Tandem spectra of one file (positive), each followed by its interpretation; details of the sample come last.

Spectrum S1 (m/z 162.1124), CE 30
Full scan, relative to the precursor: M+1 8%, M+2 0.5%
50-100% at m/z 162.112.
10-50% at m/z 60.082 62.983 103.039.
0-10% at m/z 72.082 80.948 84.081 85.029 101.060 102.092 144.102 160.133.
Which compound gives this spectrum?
Composition C7H16NO3+; not identified further. Retention time: 57 s.
Peaks:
  m/z 60.082 C3H10N+
  m/z 72.082 C4H10N+ loss of C3H6O3
  m/z 84.081 C5H10N+ loss of C2H6O3
  m/z 85.029 C4H5O2+ loss of C3H11NO
  m/z 101.060 C5H9O2+ loss of C2H7NO
  m/z 102.092 C5H12NO+ loss of C2H4O2
  m/z 103.039 C4H7O3+ loss of C3H9N
  m/z 144.102 C7H14NO2+ loss of H2O
  m/z 162.112 C7H16NO3+ precursor

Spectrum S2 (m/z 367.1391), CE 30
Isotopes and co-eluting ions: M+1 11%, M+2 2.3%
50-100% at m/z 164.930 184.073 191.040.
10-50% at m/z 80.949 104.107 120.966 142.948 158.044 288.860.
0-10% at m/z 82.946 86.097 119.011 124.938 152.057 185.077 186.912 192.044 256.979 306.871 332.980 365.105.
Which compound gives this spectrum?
Composition C10H29N2O8P2+; not identified further. Another ion of the same compound would help confirm this. Retention time: 58 s.
Peaks:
  m/z 86.097 C5H12N+
  m/z 104.107 C5H14NO+
  m/z 152.057 C4H10NO5+
  m/z 184.073 C5H15NO4P+

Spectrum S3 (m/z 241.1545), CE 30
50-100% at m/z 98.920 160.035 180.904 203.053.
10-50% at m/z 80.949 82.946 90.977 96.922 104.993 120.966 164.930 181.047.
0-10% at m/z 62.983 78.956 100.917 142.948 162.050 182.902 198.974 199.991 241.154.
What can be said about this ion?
No annotation. Retention time: 60 s.

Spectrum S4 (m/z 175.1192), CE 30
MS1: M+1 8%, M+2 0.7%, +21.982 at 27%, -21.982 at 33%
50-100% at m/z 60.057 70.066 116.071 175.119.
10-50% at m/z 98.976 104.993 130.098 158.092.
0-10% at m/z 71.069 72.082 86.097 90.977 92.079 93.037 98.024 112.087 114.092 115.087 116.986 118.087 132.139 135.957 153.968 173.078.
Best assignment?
Level 3: C6H14N4O2 | [M+H]+ | Arginine or isomer | N=C(N)NCCCC(N)C(=O)O. Belongs to Carboxylic acids and derivatives. Retention time: 73 s.
Peaks:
  m/z 70.066 C4H8N+
  m/z 72.082 C4H10N+
  m/z 112.087 C5H10N3+ loss of CH5NO2
  m/z 115.087 C5H11N2O+ loss of CH4N2O
  m/z 116.071 C5H10NO2+ loss of CH5N3
  m/z 130.098 C5H12N3O+ loss of CH3NO
  m/z 158.092 C6H12N3O2+ loss of NH3
  m/z 175.119 C6H15N4O2+ precursor

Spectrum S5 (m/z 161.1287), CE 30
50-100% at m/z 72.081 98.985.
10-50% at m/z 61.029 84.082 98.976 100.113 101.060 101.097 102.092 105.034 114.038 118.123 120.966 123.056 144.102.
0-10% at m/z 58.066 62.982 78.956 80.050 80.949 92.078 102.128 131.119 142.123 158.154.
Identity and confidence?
Composition C7H17N2O2+; not identified further. Likely class: Carboxylic acids and derivatives. Retention time: 75 s.
Peaks:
  m/z 58.066 C3H8N+
  m/z 61.029 C2H5O2+
  m/z 72.081 C4H10N+ loss of C3H7NO2
  m/z 80.050 C5H6N+ loss of C2H11NO2
  m/z 84.082 C5H10N+ loss of C2H7NO2
  m/z 100.113 C6H14N+ loss of CH3NO2
  m/z 101.060 C5H9O2+ loss of C2H8N2
  m/z 101.097 C6H13O+ loss of CH4N2O
  m/z 102.092 C5H12NO+ loss of C2H5NO
  m/z 102.128 C6H16N+ loss of CHNO2
  m/z 118.123 C6H16NO+ loss of HNCO
  m/z 131.119 C6H15N2O+ loss of CH2O
  m/z 144.102 C7H14NO2+ loss of NH3

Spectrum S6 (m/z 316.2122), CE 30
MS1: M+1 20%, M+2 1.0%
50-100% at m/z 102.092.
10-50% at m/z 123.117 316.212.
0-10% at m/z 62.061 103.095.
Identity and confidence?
Ion C16H30NO5+, likely [M+H]+ of C16H29NO5; structure open. Likely class: Fatty Acyls. Retention time: 89 s.
Structure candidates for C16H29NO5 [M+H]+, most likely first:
  COC(=O)CCC(=O)OCCN1C(C)(C)CC(O)CC1(C)C, p=11%
  CC1(C)CC(OC(=O)CCCC(=O)O)CC(C)(C)N1CCO (in silico), p=3%
  COC(=O)CCC(=O)OC1CC(C)(C)N(CCO)C(C)(C)C1 (in silico), p=3%
  other, p=83%
Peaks:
  m/z 62.061 C2H8NO+
  m/z 102.092 C5H12NO+
  m/z 123.117 C9H15+
  m/z 316.212 C16H30NO5+ precursor

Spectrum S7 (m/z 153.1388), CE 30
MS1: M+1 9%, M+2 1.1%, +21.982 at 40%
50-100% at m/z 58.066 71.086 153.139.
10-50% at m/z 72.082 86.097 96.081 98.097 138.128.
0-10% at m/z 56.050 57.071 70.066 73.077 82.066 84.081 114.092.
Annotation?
Composition C9H17N2+; not identified further. Retention time: 94 s.
Peaks:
  m/z 56.050 C3H6N+ loss of C6H11N
  m/z 57.071 C4H9+ loss of C5H8N2
  m/z 58.066 C3H8N+ loss of C6H9N
  m/z 70.066 C4H8N+ loss of C5H9N
  m/z 71.086 C5H11+ loss of C4H6N2
  m/z 72.082 C4H10N+ loss of C5H7N
  m/z 73.077 C3H9N2+ loss of C6H8
  m/z 82.066 C5H8N+ loss of C4H9N
  m/z 84.081 C5H10N+ loss of C4H7N
  m/z 86.097 C5H12N+ loss of C4H5N
  m/z 96.081 C6H10N+ loss of C3H7N
  m/z 98.097 C6H12N+ loss of C3H5N
  m/z 153.139 C9H17N2+ precursor

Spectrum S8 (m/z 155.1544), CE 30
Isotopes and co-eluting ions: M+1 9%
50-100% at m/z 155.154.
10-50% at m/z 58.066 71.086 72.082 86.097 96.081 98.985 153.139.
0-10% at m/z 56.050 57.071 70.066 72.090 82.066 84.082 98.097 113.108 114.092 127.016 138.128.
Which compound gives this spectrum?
Composition C9H19N2+; not identified further. Retention time: 98 s.
Peaks:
  m/z 56.050 C3H6N+ loss of C6H13N
  m/z 57.071 C4H9+ loss of C5H10N2
  m/z 58.066 C3H8N+ loss of C6H11N
  m/z 70.066 C4H8N+ loss of C5H11N
  m/z 71.086 C5H11+ loss of C4H8N2
  m/z 72.082 C4H10N+ loss of C5H9N
  m/z 82.066 C5H8N+ loss of C4H11N
  m/z 84.082 C5H10N+ loss of C4H9N
  m/z 86.097 C5H12N+ loss of C4H7N
  m/z 96.081 C6H10N+ loss of C3H9N
  m/z 98.097 C6H12N+ loss of C3H7N
  m/z 113.108 C6H13N2+ loss of C3H6
  m/z 138.128 C9H16N+ loss of NH3
  m/z 155.154 C9H19N2+ precursor

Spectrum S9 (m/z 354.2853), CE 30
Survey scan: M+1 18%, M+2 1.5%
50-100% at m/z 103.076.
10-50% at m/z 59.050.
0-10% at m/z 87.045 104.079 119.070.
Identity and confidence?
Ion C17H40NO6+, likely [M+NH4]+ of C17H36O6; structure open. Likely class: Organooxygen compounds. Retention time: 100 s.
Structure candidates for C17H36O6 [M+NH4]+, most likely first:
  CCCCOCCOCCOCOCCOCCOCCCC, p=41%
  other, p=59%
Peaks:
  m/z 59.050 C3H7O+
  m/z 87.045 C4H7O2+
  m/z 103.076 C5H11O2+
  m/z 119.070 C5H11O3+

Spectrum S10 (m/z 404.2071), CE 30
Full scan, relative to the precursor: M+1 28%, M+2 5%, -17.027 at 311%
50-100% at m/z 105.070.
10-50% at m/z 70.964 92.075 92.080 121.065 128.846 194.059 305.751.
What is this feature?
Composition C22H30NO6+; not identified further. Another ion of the same compound would help confirm this. Retention time: 165 s.
Peaks:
  m/z 105.070 C8H9+
  m/z 121.065 C8H9O+

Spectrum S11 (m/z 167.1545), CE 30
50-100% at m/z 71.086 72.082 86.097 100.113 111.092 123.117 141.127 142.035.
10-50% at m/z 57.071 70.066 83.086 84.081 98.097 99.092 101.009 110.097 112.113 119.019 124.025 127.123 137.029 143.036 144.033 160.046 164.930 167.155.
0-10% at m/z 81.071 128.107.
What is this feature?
Composition C10H19N2+; not identified further. Retention time: 172 s.
Peaks:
  m/z 57.071 C4H9+
  m/z 70.066 C4H8N+ loss of C6H11N
  m/z 71.086 C5H11+ loss of C5H8N2
  m/z 72.082 C4H10N+ loss of C6H9N
  m/z 81.071 C6H9+ loss of C4H10N2
  m/z 83.086 C6H11+ loss of C4H8N2
  m/z 84.081 C5H10N+ loss of C5H9N
  m/z 86.097 C5H12N+ loss of C5H7N
  m/z 98.097 C6H12N+ loss of C4H7N
  m/z 99.092 C5H11N2+ loss of C5H8
  m/z 100.113 C6H14N+ loss of C4H5N
  m/z 110.097 C7H12N+ loss of C3H7N
  m/z 111.092 C6H11N2+ loss of C4H8
  m/z 112.113 C7H14N+ loss of C3H5N
  m/z 123.117 C9H15+ loss of CH4N2
  m/z 127.123 C7H15N2+ loss of C3H4
  m/z 167.155 C10H19N2+ precursor

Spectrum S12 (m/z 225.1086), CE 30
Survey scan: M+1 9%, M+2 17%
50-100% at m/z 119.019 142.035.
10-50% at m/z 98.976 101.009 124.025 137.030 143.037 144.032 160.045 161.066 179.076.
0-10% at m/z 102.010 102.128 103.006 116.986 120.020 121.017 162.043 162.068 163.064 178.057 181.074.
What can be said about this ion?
No confident match or formula. Retention time: 175 s.

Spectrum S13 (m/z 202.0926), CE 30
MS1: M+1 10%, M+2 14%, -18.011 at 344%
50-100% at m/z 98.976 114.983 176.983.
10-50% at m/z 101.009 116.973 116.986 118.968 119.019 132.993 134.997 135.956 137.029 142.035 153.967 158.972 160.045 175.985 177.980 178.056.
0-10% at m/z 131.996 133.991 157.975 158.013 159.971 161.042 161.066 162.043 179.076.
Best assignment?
Not annotated. Retention time: 176 s.

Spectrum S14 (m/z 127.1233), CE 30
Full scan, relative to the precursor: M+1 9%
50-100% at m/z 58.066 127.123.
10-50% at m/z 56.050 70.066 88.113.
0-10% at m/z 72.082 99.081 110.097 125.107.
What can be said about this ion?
Ion C7H15N2+, likely [M+H]+ of C7H14N2; structure open. Retention time: 184 s.
Peaks:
  m/z 56.050 C3H6N+ loss of C4H9N
  m/z 58.066 C3H8N+ loss of C4H7N
  m/z 70.066 C4H8N+ loss of C3H7N
  m/z 72.082 C4H10N+ loss of C3H5N
  m/z 88.113 C5H14N+ loss of C2HN
  m/z 110.097 C7H12N+ loss of NH3
  m/z 127.123 C7H15N2+ precursor

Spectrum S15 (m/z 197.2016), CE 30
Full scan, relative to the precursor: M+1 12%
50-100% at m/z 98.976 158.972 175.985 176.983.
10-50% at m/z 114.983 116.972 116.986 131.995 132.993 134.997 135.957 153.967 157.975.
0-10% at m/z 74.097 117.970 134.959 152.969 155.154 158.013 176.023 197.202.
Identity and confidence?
No confident match or formula. Retention time: 200 s.

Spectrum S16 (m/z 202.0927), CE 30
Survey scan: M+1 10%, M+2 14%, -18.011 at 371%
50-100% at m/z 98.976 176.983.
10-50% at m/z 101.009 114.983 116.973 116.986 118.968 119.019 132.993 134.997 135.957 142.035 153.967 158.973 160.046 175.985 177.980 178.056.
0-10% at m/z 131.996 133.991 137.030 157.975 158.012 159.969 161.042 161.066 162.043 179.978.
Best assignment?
No annotation. Retention time: 201 s.

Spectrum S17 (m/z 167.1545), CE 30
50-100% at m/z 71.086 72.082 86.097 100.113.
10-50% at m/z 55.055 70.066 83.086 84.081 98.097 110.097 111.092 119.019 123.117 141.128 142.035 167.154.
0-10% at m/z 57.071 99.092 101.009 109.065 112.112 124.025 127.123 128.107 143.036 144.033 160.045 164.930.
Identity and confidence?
Composition C10H19N2+; not identified further. Retention time: 211 s.
Peaks:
  m/z 55.055 C4H7+
  m/z 57.071 C4H9+
  m/z 70.066 C4H8N+ loss of C6H11N
  m/z 71.086 C5H11+ loss of C5H8N2
  m/z 72.082 C4H10N+ loss of C6H9N
  m/z 83.086 C6H11+ loss of C4H8N2
  m/z 84.081 C5H10N+ loss of C5H9N
  m/z 86.097 C5H12N+ loss of C5H7N
  m/z 98.097 C6H12N+ loss of C4H7N
  m/z 99.092 C5H11N2+ loss of C5H8
  m/z 100.113 C6H14N+ loss of C4H5N
  m/z 110.097 C7H12N+ loss of C3H7N
  m/z 111.092 C6H11N2+ loss of C4H8
  m/z 112.112 C7H14N+ loss of C3H5N
  m/z 123.117 C9H15+ loss of CH4N2
  m/z 127.123 C7H15N2+ loss of C3H4
  m/z 167.154 C10H19N2+ precursor

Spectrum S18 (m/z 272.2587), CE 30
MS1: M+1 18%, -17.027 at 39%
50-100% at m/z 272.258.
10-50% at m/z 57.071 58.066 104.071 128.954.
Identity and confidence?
Composition C16H34NO2+; not identified further. Likely class: Carboxylic acids and derivatives. Retention time: 220 s.
Structure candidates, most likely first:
  2-(Dodecyldimethylammonio)acetate, CCCCCCCCCCCC[N+](C)(C)CC(=O)[O-] as [M+H]+, p=37%
  dodecyl 2-(dimethylamino)acetate, CCCCCCCCCCCCOC(=O)CN(C)C as [M+H]+, p=9%
  Dodecyl methacrylate, C=C(C)C(=O)OCCCCCCCCCCCC as [M+NH4]+, p=8%
  other, p=46%
Peaks:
  m/z 57.071 C4H9+
  m/z 58.066 C3H8N+
  m/z 104.071 C4H10NO2+
  m/z 272.258 C16H34NO2+ precursor

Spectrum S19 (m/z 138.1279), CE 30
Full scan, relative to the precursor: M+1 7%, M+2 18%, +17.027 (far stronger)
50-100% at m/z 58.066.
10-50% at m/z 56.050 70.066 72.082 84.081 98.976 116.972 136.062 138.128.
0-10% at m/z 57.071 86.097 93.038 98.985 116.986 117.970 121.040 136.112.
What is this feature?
Composition C9H16N+; not identified further. Retention time: 220 s.
Peaks:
  m/z 56.050 C3H6N+ loss of C6H10
  m/z 57.071 C4H9+ loss of C5H7N
  m/z 58.066 C3H8N+ loss of C6H8
  m/z 70.066 C4H8N+ loss of C5H8
  m/z 72.082 C4H10N+ loss of C5H6
  m/z 84.081 C5H10N+ loss of C4H6
  m/z 86.097 C5H12N+ loss of C4H4
  m/z 138.128 C9H16N+ precursor

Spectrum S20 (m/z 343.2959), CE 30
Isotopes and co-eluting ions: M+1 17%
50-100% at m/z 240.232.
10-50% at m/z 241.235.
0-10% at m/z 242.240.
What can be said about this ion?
Composition C19H39N2O3+; not identified further. Likely class: Carboxylic acids and derivatives. Retention time: 221 s.
Peaks:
  m/z 240.232 C15H30NO+

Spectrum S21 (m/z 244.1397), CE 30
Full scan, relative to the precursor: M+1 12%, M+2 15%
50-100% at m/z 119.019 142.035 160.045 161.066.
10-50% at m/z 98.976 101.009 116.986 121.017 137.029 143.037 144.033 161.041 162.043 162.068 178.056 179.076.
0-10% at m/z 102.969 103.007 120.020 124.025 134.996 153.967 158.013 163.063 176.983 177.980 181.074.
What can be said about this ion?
Unknown. Retention time: 232 s.

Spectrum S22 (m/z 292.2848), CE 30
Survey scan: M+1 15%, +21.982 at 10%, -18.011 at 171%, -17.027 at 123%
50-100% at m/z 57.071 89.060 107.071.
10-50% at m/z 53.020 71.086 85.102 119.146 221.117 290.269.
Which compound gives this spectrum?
Composition C16H38NO3+; not identified further. Likely class: Organooxygen compounds. Retention time: 261 s.
Peaks:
  m/z 57.071 C4H9+
  m/z 71.086 C5H11+
  m/z 85.102 C6H13+
  m/z 107.071 C4H11O3+

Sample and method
Source: Homo sapiens
Instrument: Thermo Q Exactive Orbitrap
Study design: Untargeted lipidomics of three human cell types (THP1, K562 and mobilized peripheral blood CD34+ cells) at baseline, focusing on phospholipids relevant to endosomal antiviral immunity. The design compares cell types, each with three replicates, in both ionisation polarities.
Genotype: IFITM3 overexpression
Strain: THP1
Material: cultured cells
Sample: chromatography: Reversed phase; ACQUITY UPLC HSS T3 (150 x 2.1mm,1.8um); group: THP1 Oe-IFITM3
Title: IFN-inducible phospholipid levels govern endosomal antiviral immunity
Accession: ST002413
